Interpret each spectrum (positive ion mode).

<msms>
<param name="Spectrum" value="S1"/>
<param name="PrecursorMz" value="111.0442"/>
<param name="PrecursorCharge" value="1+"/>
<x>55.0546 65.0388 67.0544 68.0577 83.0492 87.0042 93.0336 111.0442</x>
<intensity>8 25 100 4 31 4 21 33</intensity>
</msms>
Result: Ion formula C6H7O2+; adduct and structure open. It comes off at 3.0 min.
Assigned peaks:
- 55.0546 = C4H7+
- 65.0388 = C5H5+
- 67.0544 = C5H7+
- 83.0492 = C5H7O+
- 93.0336 = C6H5O+
- 111.0442 = C6H7O2+ (precursor)

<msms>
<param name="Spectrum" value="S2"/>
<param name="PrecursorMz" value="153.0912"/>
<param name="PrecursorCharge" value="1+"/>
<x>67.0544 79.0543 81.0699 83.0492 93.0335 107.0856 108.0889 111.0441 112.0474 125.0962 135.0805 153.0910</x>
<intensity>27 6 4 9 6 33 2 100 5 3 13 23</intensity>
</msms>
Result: Ion formula C9H13O2+; adduct and structure open. It comes off at 3.2 min.
Assigned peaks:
- 67.0544 = C5H7+
- 79.0543 = C6H7+
- 81.0699 = C6H9+
- 83.0492 = C5H7O+
- 93.0335 = C6H5O+
- 107.0856 = C8H11+
- 111.0441 = C6H7O2+
- 135.0805 = C9H11O+
- 153.0910 = C9H13O2+ (precursor)

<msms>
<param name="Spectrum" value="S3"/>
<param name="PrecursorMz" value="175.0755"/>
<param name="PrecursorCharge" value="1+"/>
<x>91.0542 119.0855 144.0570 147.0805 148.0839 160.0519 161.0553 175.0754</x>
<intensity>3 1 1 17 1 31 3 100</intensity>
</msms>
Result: Ion formula C11H11O2+; adduct and structure open. It comes off at 3.2 min.
Assigned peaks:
- 91.0542 = C7H7+
- 147.0805 = C10H11O+
- 160.0519 = C10H8O2+•
- 175.0754 = C11H11O2+ (precursor)

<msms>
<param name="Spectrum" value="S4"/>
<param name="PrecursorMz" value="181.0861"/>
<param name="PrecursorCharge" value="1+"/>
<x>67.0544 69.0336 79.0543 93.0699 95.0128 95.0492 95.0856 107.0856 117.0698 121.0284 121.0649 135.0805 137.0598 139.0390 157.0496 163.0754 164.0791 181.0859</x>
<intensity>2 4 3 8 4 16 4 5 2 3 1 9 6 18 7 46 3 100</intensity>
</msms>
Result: Ion formula C10H13O3+; adduct and structure open. It comes off at 3.0 min.
Assigned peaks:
- 67.0544 = C5H7+
- 69.0336 = C4H5O+
- 79.0543 = C6H7+
- 93.0699 = C7H9+
- 95.0128 = C5H3O2+
- 95.0492 = C6H7O+
- 95.0856 = C7H11+
- 107.0856 = C8H11+
- 121.0284 = C7H5O2+
- 135.0805 = C9H11O+
- 137.0598 = C8H9O2+
- 139.0390 = C7H7O3+
- 163.0754 = C10H11O2+
- 181.0859 = C10H13O3+ (precursor)

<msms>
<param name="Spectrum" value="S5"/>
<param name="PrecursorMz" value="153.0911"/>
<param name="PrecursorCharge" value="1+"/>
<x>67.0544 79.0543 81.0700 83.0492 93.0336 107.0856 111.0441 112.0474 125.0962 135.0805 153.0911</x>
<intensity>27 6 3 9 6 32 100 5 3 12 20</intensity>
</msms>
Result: Ion formula C9H13O2+; adduct and structure open. It comes off at 3.0 min.
Assigned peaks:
- 67.0544 = C5H7+
- 79.0543 = C6H7+
- 83.0492 = C5H7O+
- 93.0336 = C6H5O+
- 107.0856 = C8H11+
- 111.0441 = C6H7O2+
- 135.0805 = C9H11O+
- 153.0911 = C9H13O2+ (precursor)

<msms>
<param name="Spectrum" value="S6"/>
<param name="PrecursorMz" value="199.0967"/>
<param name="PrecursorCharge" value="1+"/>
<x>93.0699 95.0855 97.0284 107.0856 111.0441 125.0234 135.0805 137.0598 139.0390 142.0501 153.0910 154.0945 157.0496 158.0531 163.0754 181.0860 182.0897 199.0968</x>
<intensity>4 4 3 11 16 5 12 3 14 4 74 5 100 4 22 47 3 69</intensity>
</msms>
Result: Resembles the [M+H]+ spectrum of Frequentin (CCCC=CC=CC1CC(O)C(O)C(=O)C1C=O, m/z 253.1434); the precursor differs by -C4H6. 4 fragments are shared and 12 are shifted. That gives C10H14O4 ([M+H]+). The link is tentative. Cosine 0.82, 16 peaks. It comes off at 3.2 min.
Assigned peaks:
- 93.0699 = C7H9+
- 97.0284 = C5H5O2+
- 107.0856 = C8H11+
- 111.0441 = C6H7O2+
- 135.0805 = C9H11O+
- 139.0390 = C7H7O3+
- 153.0910 = C9H13O2+
- 157.0496 = C7H9O4+
- 163.0754 = C10H11O2+
- 181.0860 = C10H13O3+
- 199.0968 = C10H15O4+ (precursor)

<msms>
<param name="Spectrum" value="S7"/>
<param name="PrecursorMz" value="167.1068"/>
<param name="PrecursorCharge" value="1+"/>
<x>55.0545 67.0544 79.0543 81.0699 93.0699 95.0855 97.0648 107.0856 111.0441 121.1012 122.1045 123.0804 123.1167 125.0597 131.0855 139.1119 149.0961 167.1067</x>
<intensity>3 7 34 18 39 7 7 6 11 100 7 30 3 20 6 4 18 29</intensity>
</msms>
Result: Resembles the [M+H]+ spectrum of FA 9:2 (m/z 155.1067); the precursor differs by +C. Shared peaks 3, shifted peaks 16. Ion C10H15O2+, neutral C10H14O2. The scaffold is a hypothesis. It comes off at 3.1 min.
Assigned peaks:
- 55.0545 = C4H7+
- 67.0544 = C5H7+
- 79.0543 = C6H7+
- 81.0699 = C6H9+
- 93.0699 = C7H9+
- 95.0855 = C7H11+
- 97.0648 = C6H9O+
- 107.0856 = C8H11+
- 111.0441 = C6H7O2+
- 121.1012 = C9H13+
- 123.0804 = C8H11O+
- 125.0597 = C7H9O2+
- 131.0855 = C10H11+
- 149.0961 = C10H13O+
- 167.1067 = C10H15O2+ (precursor)

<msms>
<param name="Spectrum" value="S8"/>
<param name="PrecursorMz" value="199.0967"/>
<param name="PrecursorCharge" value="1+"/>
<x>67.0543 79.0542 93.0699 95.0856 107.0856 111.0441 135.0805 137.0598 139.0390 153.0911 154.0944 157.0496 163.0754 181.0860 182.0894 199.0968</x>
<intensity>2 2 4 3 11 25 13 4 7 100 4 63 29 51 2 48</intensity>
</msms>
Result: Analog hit: Frequentin | CCCC=CC=CC1CC(O)C(O)C(=O)C1C=O | [M+H]+ | delta -54.0470 | -C4H6. 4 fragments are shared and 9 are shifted. That gives C10H14O4 ([M+H]+). Treat the relationship as a lead only. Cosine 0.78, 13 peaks. It comes off at 3.0 min.
Assigned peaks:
- 67.0543 = C5H7+
- 79.0542 = C6H7+
- 93.0699 = C7H9+
- 107.0856 = C8H11+
- 111.0441 = C6H7O2+
- 135.0805 = C9H11O+
- 139.0390 = C7H7O3+
- 153.0911 = C9H13O2+
- 157.0496 = C7H9O4+
- 163.0754 = C10H11O2+
- 181.0860 = C10H13O3+
- 199.0968 = C10H15O4+ (precursor)

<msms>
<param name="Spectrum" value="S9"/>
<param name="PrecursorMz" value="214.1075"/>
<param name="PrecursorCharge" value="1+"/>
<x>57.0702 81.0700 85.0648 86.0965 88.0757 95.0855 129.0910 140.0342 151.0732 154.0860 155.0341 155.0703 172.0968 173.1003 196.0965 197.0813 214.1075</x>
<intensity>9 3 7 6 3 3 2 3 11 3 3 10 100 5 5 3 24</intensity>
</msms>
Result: Ion formula C10H16NO4+; adduct and structure open. It comes off at 3.1 min.
Assigned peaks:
- 57.0702 = C4H9+
- 85.0648 = C5H9O+
- 86.0965 = C5H12N+
- 155.0703 = C8H11O3+
- 172.0968 = C8H14NO3+
- 196.0965 = C10H14NO3+
- 214.1075 = C10H16NO4+ (precursor)

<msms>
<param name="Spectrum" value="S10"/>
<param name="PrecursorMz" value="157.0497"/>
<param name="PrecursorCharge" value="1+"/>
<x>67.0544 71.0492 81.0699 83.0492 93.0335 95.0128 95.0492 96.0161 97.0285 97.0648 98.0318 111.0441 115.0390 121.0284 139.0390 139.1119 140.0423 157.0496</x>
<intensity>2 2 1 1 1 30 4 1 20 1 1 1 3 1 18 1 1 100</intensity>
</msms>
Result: Ion formula C7H9O4+; adduct and structure open. It comes off at 3.0 min.
Assigned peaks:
- 67.0544 = C5H7+
- 71.0492 = C4H7O+
- 95.0128 = C5H3O2+
- 95.0492 = C6H7O+
- 97.0285 = C5H5O2+
- 111.0441 = C6H7O2+
- 115.0390 = C5H7O3+
- 121.0284 = C7H5O2+
- 139.0390 = C7H7O3+
- 157.0496 = C7H9O4+ (precursor)

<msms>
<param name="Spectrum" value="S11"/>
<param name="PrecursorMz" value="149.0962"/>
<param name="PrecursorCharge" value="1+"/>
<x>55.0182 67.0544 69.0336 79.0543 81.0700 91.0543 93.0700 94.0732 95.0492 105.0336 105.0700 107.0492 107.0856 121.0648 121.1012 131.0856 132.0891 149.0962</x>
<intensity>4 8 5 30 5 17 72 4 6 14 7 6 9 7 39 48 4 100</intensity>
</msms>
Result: Ion formula C10H13O+; adduct and structure open. It comes off at 3.1 min.
Assigned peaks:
- 55.0182 = C3H3O+
- 67.0544 = C5H7+
- 69.0336 = C4H5O+
- 79.0543 = C6H7+
- 81.0700 = C6H9+
- 91.0543 = C7H7+
- 93.0700 = C7H9+
- 95.0492 = C6H7O+
- 105.0336 = C7H5O+
- 105.0700 = C8H9+
- 107.0492 = C7H7O+
- 107.0856 = C8H11+
- 121.0648 = C8H9O+
- 121.1012 = C9H13+
- 131.0856 = C10H11+
- 149.0962 = C10H13O+ (precursor)

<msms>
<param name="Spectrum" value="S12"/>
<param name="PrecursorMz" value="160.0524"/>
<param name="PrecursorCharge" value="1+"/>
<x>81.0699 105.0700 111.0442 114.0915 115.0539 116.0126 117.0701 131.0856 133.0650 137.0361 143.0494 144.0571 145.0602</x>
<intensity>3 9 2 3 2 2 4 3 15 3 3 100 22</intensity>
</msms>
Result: Not annotated. It comes off at 3.0 min.

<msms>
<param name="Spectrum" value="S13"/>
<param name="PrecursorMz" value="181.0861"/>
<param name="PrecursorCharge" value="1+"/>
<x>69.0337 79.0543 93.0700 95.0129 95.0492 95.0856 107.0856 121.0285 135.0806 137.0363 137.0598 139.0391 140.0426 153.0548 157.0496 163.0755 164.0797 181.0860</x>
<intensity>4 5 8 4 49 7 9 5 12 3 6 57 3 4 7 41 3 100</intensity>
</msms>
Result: Ion formula C10H13O3+; adduct and structure open. It comes off at 3.2 min.
Assigned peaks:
- 69.0337 = C4H5O+
- 79.0543 = C6H7+
- 93.0700 = C7H9+
- 95.0129 = C5H3O2+
- 95.0492 = C6H7O+
- 95.0856 = C7H11+
- 107.0856 = C8H11+
- 121.0285 = C7H5O2+
- 135.0806 = C9H11O+
- 137.0598 = C8H9O2+
- 139.0391 = C7H7O3+
- 153.0548 = C8H9O3+
- 163.0755 = C10H11O2+
- 181.0860 = C10H13O3+ (precursor)

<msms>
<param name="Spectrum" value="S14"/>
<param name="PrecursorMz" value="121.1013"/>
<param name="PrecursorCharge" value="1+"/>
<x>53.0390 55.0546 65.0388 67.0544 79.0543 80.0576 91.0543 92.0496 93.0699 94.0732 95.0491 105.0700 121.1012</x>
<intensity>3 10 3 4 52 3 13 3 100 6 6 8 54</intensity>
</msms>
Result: Ion formula C9H13+; adduct and structure open. It comes off at 3.1 min.
Assigned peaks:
- 55.0546 = C4H7+
- 67.0544 = C5H7+
- 79.0543 = C6H7+
- 91.0543 = C7H7+
- 93.0699 = C7H9+
- 105.0700 = C8H9+
- 121.1012 = C9H13+ (precursor)

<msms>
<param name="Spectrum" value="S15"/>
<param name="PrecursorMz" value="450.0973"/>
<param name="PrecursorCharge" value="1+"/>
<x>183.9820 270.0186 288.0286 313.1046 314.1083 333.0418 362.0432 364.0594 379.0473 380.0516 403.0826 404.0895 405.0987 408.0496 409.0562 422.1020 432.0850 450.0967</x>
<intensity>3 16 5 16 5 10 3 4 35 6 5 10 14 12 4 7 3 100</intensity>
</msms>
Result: Level 4: C20H13FN7O5+. It comes off at 3.0 min.
Assigned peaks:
- 403.0826 = C19H10FN7O3+•
- 404.0895 = C19H11FN7O3+
- 405.0987 = C19H12FN7O3+•
- 409.0562 = C17H8FN7O5+•
- 422.1020 = C19H13FN7O4+
- 432.0850 = C20H11FN7O4+
- 450.0967 = C20H13FN7O5+ (precursor)

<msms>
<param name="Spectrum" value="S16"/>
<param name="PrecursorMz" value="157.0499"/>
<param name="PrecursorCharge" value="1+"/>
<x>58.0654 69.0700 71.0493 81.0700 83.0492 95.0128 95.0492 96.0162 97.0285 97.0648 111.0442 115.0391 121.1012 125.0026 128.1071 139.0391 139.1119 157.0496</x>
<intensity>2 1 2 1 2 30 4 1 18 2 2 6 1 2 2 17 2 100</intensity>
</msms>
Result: Ion formula C7H9O4+; adduct and structure open. It comes off at 3.2 min.
Assigned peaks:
- 71.0493 = C4H7O+
- 83.0492 = C5H7O+
- 95.0128 = C5H3O2+
- 95.0492 = C6H7O+
- 97.0285 = C5H5O2+
- 111.0442 = C6H7O2+
- 115.0391 = C5H7O3+
- 139.0391 = C7H7O3+
- 157.0496 = C7H9O4+ (precursor)

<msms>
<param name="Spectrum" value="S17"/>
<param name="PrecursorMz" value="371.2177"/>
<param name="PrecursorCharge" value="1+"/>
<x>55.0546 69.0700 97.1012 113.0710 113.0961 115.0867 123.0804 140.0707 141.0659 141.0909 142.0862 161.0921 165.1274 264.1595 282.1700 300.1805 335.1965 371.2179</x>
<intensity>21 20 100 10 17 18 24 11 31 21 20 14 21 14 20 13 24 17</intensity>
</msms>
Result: Ion formula probably C18H31N2O6+. This ion alone may not settle the call. It comes off at 3.1 min.
Assigned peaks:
- 55.0546 = C4H7+
- 69.0700 = C5H9+
- 97.1012 = C7H13+
- 113.0710 = C5H9N2O+
- 113.0961 = C7H13O+
- 115.0867 = C5H11N2O+
- 123.0804 = C8H11O+
- 140.0707 = C7H10NO2+
- 141.0659 = C6H9N2O2+
- 141.0909 = C8H13O2+
- 142.0862 = C7H12NO2+
- 161.0921 = C6H13N2O3+
- 165.1274 = C11H17O+
- 264.1595 = C15H22NO3+
- 282.1700 = C15H24NO4+
- 300.1805 = C15H26NO5+
- 335.1965 = C18H27N2O4+
- 371.2179 = C18H31N2O6+ (precursor)

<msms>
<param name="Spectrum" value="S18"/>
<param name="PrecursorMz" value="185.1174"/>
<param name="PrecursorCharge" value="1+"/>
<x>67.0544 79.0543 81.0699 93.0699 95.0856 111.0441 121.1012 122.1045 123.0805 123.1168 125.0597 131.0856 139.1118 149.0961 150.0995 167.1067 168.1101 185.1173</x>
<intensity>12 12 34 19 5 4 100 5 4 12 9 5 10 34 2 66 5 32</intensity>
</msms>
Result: Ion formula C10H17O3+; adduct and structure open. It comes off at 3.1 min.
Assigned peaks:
- 67.0544 = C5H7+
- 79.0543 = C6H7+
- 81.0699 = C6H9+
- 93.0699 = C7H9+
- 95.0856 = C7H11+
- 111.0441 = C6H7O2+
- 121.1012 = C9H13+
- 123.1168 = C9H15+
- 125.0597 = C7H9O2+
- 131.0856 = C10H11+
- 139.1118 = C9H15O+
- 149.0961 = C10H13O+
- 167.1067 = C10H15O2+
- 185.1173 = C10H17O3+ (precursor)

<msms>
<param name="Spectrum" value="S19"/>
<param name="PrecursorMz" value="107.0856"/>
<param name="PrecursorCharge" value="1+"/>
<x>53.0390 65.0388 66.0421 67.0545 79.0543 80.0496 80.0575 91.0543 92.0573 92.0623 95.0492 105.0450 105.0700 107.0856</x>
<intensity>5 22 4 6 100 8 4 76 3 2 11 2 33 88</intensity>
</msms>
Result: Ion formula C8H11+; adduct and structure open. It comes off at 3.1 min.
Assigned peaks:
- 53.0390 = C4H5+
- 65.0388 = C5H5+
- 67.0545 = C5H7+
- 79.0543 = C6H7+
- 91.0543 = C7H7+
- 107.0856 = C8H11+ (precursor)

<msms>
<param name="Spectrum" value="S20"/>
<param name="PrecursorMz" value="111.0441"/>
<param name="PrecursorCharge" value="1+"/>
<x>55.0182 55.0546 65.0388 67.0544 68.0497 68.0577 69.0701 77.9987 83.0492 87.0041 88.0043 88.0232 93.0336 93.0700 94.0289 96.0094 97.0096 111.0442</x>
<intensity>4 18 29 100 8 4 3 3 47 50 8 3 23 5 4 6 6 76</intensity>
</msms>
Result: Ion formula C6H7O2+; adduct and structure open. It comes off at 3.2 min.
Assigned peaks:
- 55.0182 = C3H3O+
- 55.0546 = C4H7+
- 65.0388 = C5H5+
- 67.0544 = C5H7+
- 83.0492 = C5H7O+
- 93.0336 = C6H5O+
- 111.0442 = C6H7O2+ (precursor)

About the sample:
Organism or sample type: Alternaria
MS platform: Q Exactive
Run details: time: 3 weeks; extract: ethyl acetate; material: fungal culture extract; method: C18 reverse phase, positive ESI, Q Exactive
Study: Chemical and Genetic Fungal Diversity
